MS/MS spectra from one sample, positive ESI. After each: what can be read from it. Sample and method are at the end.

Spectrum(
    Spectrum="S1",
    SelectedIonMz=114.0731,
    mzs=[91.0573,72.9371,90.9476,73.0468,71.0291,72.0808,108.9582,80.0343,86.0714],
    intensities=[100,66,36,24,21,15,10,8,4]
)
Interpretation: No confident match or formula. Observed at 12.6 min.

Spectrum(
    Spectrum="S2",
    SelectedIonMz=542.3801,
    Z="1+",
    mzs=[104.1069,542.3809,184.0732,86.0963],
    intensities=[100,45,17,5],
    ann=["C5H14NO+","precursor","C5H15NO4P+","C5H12N+"]
)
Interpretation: Ion formula C26H57NO8P+; adduct and structure open. Likely class: Glycerophospholipids. Observed at 13.5 min.

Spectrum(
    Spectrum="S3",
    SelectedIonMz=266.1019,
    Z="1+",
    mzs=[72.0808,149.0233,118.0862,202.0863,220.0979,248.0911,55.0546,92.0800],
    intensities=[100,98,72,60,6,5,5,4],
    ann=["C4H10N+ loss of C9H6O5","C8H5O3+ loss of C5H11NO2","C5H12NO2+ loss of C8H4O3","C12H12NO2+ loss of CH2O2 + H2O","","C13H14NO4+ loss of H2O","C4H7+",""]
)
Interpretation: C13H16NO5+; most likely C13H15NO5 as [M+H]+. No structure assigned. Observed at 10.2 min.
Possible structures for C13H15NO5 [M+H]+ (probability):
  2-(1-carboxybutylcarbamoyl)benzoic acid, CCCC(NC(=O)c1ccccc1C(=O)O)C(=O)O (0.17)
  2-[(1-carboxy-2-methylpropyl)carbamoyl]benzoic acid, CC(C)C(NC(=O)c1ccccc1C(=O)O)C(=O)O (0.10)
  not listed (0.73)

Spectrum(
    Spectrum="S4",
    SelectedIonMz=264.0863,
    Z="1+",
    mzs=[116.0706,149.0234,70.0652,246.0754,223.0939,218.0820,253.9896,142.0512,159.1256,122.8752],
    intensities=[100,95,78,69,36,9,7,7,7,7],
    ann=["C5H10NO2+ loss of C8H4O3","C8H5O3+ loss of C5H9NO2","C4H8N+ loss of C9H6O5","C13H12NO4+ loss of H2O","","C12H12NO3+ loss of CH2O2","","","",""]
)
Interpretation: C13H14NO5+; most likely C13H13NO5 as [M+H]+. No structure assigned. Likely class: Carboxylic acids and derivatives. Observed at 10.0 min.
Possible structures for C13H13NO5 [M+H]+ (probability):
  O=C(O)c1ccccc1C(=O)N1CCCC1C(=O)O (in silico) (0.22)
  not listed (0.78)

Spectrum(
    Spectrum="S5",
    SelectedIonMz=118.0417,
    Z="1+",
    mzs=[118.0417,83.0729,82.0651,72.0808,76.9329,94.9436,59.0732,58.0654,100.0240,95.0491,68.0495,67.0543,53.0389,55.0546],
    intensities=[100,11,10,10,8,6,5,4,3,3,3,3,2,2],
    ann=["precursor","","C5H8N+ loss of HCl","","","","","C3H8N+ loss of C2HCl","","","C4H6N+ loss of CH3Cl","C5H7+ loss of H2ClN","C4H5+ loss of CH4ClN","C4H7+ loss of CH2ClN"]
)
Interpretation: Ion formula C5H9ClN+; adduct and structure open. Possibly formed in the source. Observed at 8.6 min.

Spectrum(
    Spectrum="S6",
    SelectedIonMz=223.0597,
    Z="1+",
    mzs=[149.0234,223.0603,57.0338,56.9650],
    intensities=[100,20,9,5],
    ann=["C8H5O3+ loss of C3H6O2","precursor","C3H5O+ loss of C8H6O4",""]
)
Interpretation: Best ion formula, uncertain: C11H11O5+. Observed at 9.2 min.

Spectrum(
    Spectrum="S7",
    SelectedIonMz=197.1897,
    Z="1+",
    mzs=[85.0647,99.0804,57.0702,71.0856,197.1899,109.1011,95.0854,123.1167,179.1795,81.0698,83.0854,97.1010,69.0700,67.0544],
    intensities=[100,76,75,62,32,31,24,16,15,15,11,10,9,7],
    ann=["C5H9O+ loss of C8H16","C6H11O+ loss of C7H14","C4H9+ loss of C9H16O","C5H11+ loss of C8H14O","precursor","C8H13+ loss of C5H12O","C7H11+ loss of C6H14O","C9H15+ loss of C4H10O","C13H23+ loss of H2O","C6H9+ loss of C7H16O","C6H11+ loss of C7H14O","C7H13+ loss of C6H12O","C5H9+ loss of C8H16O","C5H7+ loss of C8H18O"]
)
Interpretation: Ion formula C13H25O+; adduct and structure open. Observed at 13.4 min.

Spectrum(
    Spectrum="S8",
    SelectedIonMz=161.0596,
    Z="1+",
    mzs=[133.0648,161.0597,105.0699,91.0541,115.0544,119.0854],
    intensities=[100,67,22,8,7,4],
    ann=["C9H9O+ loss of CO","precursor","C8H9+ loss of C2O2","C7H7+ loss of C3H2O2","C9H7+ loss of CH2O2",""]
)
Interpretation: Ion formula C10H9O2+; adduct and structure open. Possibly formed in the source. Observed at 11.8 min.

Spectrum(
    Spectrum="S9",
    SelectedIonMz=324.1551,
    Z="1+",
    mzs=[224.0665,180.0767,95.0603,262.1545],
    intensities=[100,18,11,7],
    ann=["C9H10N3O4+ loss of C6H12O","C8H10N3O2+ loss of C7H12O3","C5H7N2+","C14H20N3O2+ loss of CH2O3"]
)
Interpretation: Ion formula C15H22N3O5+; adduct and structure open. Observed at 10.2 min.

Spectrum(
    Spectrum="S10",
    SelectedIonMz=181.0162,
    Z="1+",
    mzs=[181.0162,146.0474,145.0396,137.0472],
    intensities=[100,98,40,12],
    ann=["precursor","C8H6N2O+•","C8H5N2O+ loss of HCl",""]
)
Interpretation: Best ion formula, uncertain: C8H6ClN2O+. Observed at 12.4 min.
Possible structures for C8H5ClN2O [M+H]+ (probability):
  8-chloro-8H-1,7-naphthyridin-4-one, O=C1C=CN=C2C1=CC=NC2Cl (0.07)
  6-chloro-6H-quinazolin-4-one, O=C1N=CN=C2C=CC(Cl)C=C12 (0.04)
  not listed (0.89)

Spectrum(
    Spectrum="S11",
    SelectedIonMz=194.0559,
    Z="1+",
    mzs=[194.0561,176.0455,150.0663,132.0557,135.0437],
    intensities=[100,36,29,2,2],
    ann=["precursor","C8H6N3O2+ loss of H2O","C7H8N3O+ loss of CO2","C7H6N3+ loss of CH2O3",""]
)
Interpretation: C8H8N3O3+; most likely C8H7N3O3 as [M+H]+. No structure assigned. Observed at 8.3 min.

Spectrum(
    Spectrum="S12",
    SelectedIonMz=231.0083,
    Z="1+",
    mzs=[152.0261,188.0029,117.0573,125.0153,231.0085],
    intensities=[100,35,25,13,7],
    ann=["C8H7ClN+ loss of CH2ClNO","C8H8Cl2N+ loss of HNCO","C8H7N+•","C7H6Cl+ loss of C2H3ClN2O","precursor"]
)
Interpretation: C9H9Cl2N2O+; most likely C9H8Cl2N2O as [M+H]+. No structure assigned. Observed at 11.2 min.

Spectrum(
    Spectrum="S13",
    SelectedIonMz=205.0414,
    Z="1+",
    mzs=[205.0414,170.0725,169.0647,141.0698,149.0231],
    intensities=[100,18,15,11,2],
    ann=["precursor","C12H10O+•","C12H9O+ loss of HCl","C11H9+ loss of CHClO",""]
)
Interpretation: Ion formula C12H10ClO+; adduct and structure open. Observed at 12.8 min.

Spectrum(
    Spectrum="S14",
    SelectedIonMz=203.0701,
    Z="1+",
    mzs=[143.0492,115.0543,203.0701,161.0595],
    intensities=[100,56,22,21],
    ann=["C10H7O+ loss of C2H4O2","C9H7+ loss of C3H4O3","precursor","C10H9O2+ loss of C2H2O"]
)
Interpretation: Ion formula C12H11O3+; adduct and structure open. Observed at 10.6 min.

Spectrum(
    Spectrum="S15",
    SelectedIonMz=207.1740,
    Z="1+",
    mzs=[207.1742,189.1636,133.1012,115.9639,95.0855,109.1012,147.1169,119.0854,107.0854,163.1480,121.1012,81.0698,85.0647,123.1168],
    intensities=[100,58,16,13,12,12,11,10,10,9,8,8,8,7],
    ann=["precursor","C14H21+ loss of H2O","C10H13+ loss of C4H10O","","C7H11+ loss of C7H12O","C8H13+ loss of C6H10O","C11H15+ loss of C3H8O","C9H11+ loss of C5H12O","C8H11+ loss of C6H12O","C12H19+ loss of C2H4O","C9H13+ loss of C5H10O","C6H9+ loss of C8H14O","C5H9O+ loss of C9H14","C9H15+ loss of C5H8O"]
)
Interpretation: Ion formula C14H23O+; adduct and structure open. Observed at 13.4 min.

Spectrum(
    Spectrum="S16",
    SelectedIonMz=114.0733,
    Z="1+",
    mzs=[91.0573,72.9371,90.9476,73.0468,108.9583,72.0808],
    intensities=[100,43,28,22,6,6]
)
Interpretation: Unassigned. Observed at 10.5 min.

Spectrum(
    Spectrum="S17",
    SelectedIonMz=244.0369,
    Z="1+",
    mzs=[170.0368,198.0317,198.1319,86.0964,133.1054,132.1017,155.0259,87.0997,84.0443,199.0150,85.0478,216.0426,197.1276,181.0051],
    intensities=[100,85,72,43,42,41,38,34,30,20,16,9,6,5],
    ann=["C8H9ClNO+ loss of C2H2O3","C9H9ClNO2+ loss of CH2O2","","","","","C8H8ClO+ loss of C2H3NO3","","C4H6NO+ loss of C6H5ClO3","C9H8ClO3+ loss of CH3NO","","C9H11ClNO3+ loss of CO","","C9H6ClO2+ loss of CH5NO2"]
)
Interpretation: Ion formula C10H11ClNO4+; adduct and structure open. This ion alone may not settle the call. Observed at 9.5 min.

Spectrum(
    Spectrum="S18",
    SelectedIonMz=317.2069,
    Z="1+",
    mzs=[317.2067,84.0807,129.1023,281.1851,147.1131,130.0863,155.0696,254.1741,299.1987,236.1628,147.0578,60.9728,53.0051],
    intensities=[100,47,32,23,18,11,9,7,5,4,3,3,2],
    ann=["precursor","C5H10N+","C6H13N2O+ loss of C9H16O4","C15H25N2O3+ loss of 2 H2O","C6H15N2O2+ loss of C9H14O3","C6H12NO2+ loss of C9H17NO3","C8H11O3+ loss of C7H18N2O2","C14H24NO3+ loss of CH5NO2","","","","",""]
)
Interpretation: C15H29N2O5+; most likely C15H28N2O5 as [M+H]+. No structure assigned. Likely class: Carboxylic acids and derivatives. Observed at 8.7 min.
Possible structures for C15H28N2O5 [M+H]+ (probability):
  9-[[(1S)-5-amino-1-carboxypentyl]amino]-9-oxononanoic acid, NCCCCC(NC(=O)CCCCCCCC(=O)O)C(=O)O (in silico) (0.17)
  9-[[(5S)-5-amino-5-carboxypentyl]amino]-9-oxononanoic acid, NC(CCCCNC(=O)CCCCCCCC(=O)O)C(=O)O (0.11)
  not listed (0.72)

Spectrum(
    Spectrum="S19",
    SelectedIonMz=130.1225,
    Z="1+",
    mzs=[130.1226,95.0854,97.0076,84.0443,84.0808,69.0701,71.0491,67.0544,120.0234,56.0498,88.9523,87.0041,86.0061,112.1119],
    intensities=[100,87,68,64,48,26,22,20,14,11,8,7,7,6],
    ann=["precursor","C7H11+ loss of H2O + NH3","","","C5H10N+ loss of C2H6O","C5H9+ loss of C2H7NO","C4H7O+ loss of C3H9N","C5H7+ loss of C2H9NO","","C3H6N+ loss of C4H10O","","","","C7H14N+ loss of H2O"]
)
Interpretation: Ion formula C7H16NO+; adduct and structure open. Observed at 10.5 min.

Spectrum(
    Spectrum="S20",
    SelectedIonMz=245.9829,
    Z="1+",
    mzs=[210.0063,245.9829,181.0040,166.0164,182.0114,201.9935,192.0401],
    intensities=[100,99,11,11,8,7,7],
    ann=["C8H5ClN3O2+ loss of HCl","precursor","C7H4ClN3O+•","C7H5ClN3+ loss of CHClO2","C7H5ClN3O+ loss of CHClO","C7H6Cl2N3+ loss of CO2",""]
)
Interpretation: C8H6Cl2N3O2+; most likely C8H5Cl2N3O2 as [M+H]+. No structure assigned. Observed at 9.6 min.
Possible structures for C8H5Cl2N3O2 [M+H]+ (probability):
  Cn1nc(Cl)c2c(Cl)c(C(=O)O)cnc21 (0.17)
  Cn1ncc2c(Cl)c(C(=O)O)c(Cl)nc21 (in silico) (0.04)
  not listed (0.79)

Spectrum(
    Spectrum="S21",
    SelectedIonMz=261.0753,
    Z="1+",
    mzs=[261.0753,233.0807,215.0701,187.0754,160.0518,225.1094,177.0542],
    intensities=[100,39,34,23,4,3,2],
    ann=["precursor","C13H13O4+ loss of CO","C13H11O3+ loss of CH2O2","C12H11O2+ loss of C2H2O3","","","C10H9O3+ loss of C4H4O2"]
)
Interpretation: Ion formula C14H13O5+; adduct and structure open. Observed at 12.1 min.

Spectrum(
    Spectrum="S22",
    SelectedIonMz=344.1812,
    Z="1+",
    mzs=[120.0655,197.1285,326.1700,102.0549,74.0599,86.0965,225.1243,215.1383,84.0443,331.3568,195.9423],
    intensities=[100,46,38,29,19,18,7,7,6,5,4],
    ann=["C4H10NO3+","C10H17N2O2+ loss of C5H9NO4","C15H24N3O5+ loss of H2O","C4H8NO2+","C3H8NO+","C5H12N+","","C10H19N2O3+ loss of C5H7NO3","C4H6NO+","",""]
)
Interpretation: Ion formula C15H26N3O6+; adduct and structure open. Observed at 8.8 min.

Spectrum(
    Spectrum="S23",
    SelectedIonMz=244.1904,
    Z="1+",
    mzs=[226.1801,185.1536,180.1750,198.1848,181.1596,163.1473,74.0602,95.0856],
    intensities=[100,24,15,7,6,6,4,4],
    ann=["C13H24NO2+ loss of H2O","C11H21O2+ loss of C2H5NO","C12H22N+ loss of CH2O2 + H2O","C12H24NO+ loss of CH2O2","","C12H19+ loss of CH7NO3","C3H8NO+ loss of C10H18O2","C7H11+ loss of C6H15NO3"]
)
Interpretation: C13H26NO3+; most likely C13H25NO3 as [M+H]+. No structure assigned. Observed at 13.0 min.

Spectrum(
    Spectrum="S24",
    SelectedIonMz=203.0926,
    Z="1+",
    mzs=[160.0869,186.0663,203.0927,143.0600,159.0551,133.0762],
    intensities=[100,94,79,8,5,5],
    ann=["C9H10N3+ loss of HNCO","C10H8N3O+ loss of NH3","precursor","C9H7N2+ loss of CH4N2O","C9H7N2O+ loss of CH4N2","C8H9N2+ loss of C2H2N2O"]
)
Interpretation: Ion formula C10H11N4O+; adduct and structure open. Observed at 8.3 min.

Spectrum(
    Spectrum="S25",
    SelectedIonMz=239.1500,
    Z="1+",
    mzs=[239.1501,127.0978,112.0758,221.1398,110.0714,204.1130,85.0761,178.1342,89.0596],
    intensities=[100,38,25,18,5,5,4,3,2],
    ann=["precursor","C5H11N4+ loss of C6H8O2","C6H10NO+ loss of C5H9N3O","","C5H8N3+ loss of C6H11NO2","C11H14N3O+ loss of H2O + NH3","C4H9N2+ loss of C7H10N2O2","C10H16N3+ loss of CH3NO2",""]
)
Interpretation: Ion formula C11H19N4O2+; adduct and structure open. Observed at 7.8 min.

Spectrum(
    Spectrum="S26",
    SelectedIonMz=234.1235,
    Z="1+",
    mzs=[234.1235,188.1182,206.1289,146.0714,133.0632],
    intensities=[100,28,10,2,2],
    ann=["precursor","C11H14N3+ loss of CH2O2","C11H16N3O+ loss of CO","C8H8N3+ loss of C4H8O2",""]
)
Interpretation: C12H16N3O2+; most likely C12H15N3O2 as [M+H]+. No structure assigned. Observed at 9.5 min.

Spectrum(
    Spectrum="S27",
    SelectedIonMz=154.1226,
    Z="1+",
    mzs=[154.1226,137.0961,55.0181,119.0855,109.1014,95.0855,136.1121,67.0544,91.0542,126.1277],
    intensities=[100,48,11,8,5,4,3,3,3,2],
    ann=["precursor","C9H13O+ loss of NH3","C3H3O+ loss of C6H13N","C9H11+ loss of H2O + NH3","C8H13+ loss of CH3NO","C7H11+ loss of C2H5NO","C9H14N+ loss of H2O","C5H7+ loss of C4H9NO","C7H7+ loss of C2H9NO","C8H16N+ loss of CO"]
)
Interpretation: Ion formula C9H16NO+; adduct and structure open. Observed at 8.3 min.

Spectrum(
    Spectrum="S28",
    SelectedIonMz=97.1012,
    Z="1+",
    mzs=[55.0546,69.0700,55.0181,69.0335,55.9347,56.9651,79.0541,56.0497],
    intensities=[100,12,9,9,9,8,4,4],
    ann=["C4H7+ loss of C3H6","C5H9+ loss of C2H4","","","","","",""]
)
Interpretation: Ion formula C7H13+; adduct and structure open. Possibly formed in the source. Observed at 10.3 min.

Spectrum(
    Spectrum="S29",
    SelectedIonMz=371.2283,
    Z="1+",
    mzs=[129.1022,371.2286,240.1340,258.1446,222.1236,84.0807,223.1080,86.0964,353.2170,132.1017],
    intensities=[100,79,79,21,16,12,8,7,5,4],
    ann=["C6H13N2O+","precursor","C11H18N3O3+ loss of C6H13NO2","C11H20N3O4+ loss of C6H11NO","C11H16N3O2+ loss of C6H15NO3","C5H10N+","C11H15N2O3+ loss of C6H16N2O2","C5H12N+","C17H29N4O4+ loss of H2O","C6H14NO2+"]
)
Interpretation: Ion formula C17H31N4O5+; adduct and structure open. Observed at 8.4 min.
Possible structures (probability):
  Glu-Lys-Leu, CC(C)CC(NC(=O)C(CCCCN)NC(=O)C(N)CCC(=O)O)C(=O)O as [M+H-H2O]+ (0.06)
  CC(C)CC(NC(=O)C(CCCCN)NC(=O)C1CCC(=O)N1)C(=O)O as [M+H]+ (in silico) (0.04)
  Glu-Lys-Ile, CCC(C)C(NC(=O)C(CCCCN)NC(=O)C(N)CCC(=O)O)C(=O)O as [M+H-H2O]+ (0.04)
  not listed (0.86)

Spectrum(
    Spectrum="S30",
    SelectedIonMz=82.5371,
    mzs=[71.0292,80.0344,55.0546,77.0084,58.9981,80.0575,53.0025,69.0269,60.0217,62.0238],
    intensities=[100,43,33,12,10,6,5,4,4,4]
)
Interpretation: Unassigned. Observed at 9.4 min.

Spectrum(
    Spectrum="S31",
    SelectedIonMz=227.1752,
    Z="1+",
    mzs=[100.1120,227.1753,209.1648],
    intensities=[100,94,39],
    ann=["C6H14N+ loss of C6H9NO2","precursor","C12H21N2O+ loss of H2O"]
)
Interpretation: Ion formula C12H23N2O2+; adduct and structure open. Observed at 8.6 min.

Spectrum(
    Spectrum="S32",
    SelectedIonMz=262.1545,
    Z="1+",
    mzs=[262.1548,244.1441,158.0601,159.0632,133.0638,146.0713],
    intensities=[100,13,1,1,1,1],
    ann=["precursor","C14H18N3O+ loss of H2O","C10H8NO+ loss of C4H12N2O","","C9H9O+ loss of C5H11N3O","C8H8N3+ loss of C6H12O2"]
)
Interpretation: C14H20N3O2+; most likely C14H19N3O2 as [M+H]+. No structure assigned. Observed at 8.9 min.

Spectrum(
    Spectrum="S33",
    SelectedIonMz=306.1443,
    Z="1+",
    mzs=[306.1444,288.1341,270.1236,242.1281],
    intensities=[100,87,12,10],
    ann=["precursor","C15H18N3O3+ loss of H2O","C15H16N3O2+ loss of 2 H2O","C14H16N3O+ loss of CH2O2 + H2O"]
)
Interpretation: Best ion formula, uncertain: C15H20N3O4+. Observed at 9.1 min.
Possible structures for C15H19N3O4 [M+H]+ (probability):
  Abunidazole, Cn1c([N+](=O)[O-])cnc1C(O)c1cc(C(C)(C)C)ccc1O (0.12)
  not listed (0.88)

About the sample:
Source: Homo sapiens
Preparation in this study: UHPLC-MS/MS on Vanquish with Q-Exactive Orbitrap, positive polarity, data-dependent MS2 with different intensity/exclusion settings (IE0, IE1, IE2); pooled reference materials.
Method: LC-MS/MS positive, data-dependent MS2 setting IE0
Material: serum (reference material SRM 909c)
Title: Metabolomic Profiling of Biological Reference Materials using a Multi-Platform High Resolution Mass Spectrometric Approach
Tags: Metabolomics, Biofluid
